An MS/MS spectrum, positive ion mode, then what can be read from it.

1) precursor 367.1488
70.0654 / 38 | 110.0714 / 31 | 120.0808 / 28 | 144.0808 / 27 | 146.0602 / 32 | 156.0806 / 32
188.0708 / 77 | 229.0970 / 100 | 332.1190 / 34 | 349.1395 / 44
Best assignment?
Main product ions: 349.1395 C17H21N2O6+, 229.0970 C13H13N2O2+, 188.0708 C11H10NO2+, 70.0654 C4H8N+. Ion C17H23N2O7+, likely [M+H]+ of C17H22N2O7; structure open. RT = 1.1 min

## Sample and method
Sample origin: Mus musculus
Mass spectrometer: Q-Exactive
Preparation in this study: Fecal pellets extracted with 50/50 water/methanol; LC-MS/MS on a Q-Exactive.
This injection: extract: 50/50 water/methanol; treatment: room air control; cage: 3; medium: high-fat diet; latitude and longitude as deposited: 32.84 N, 117.26 W; dose: 8 weeks; time: collection 11; genotype: LDLR knockout; material: feces; setting: On counter
Dataset: Mouse Fecal Metabolites
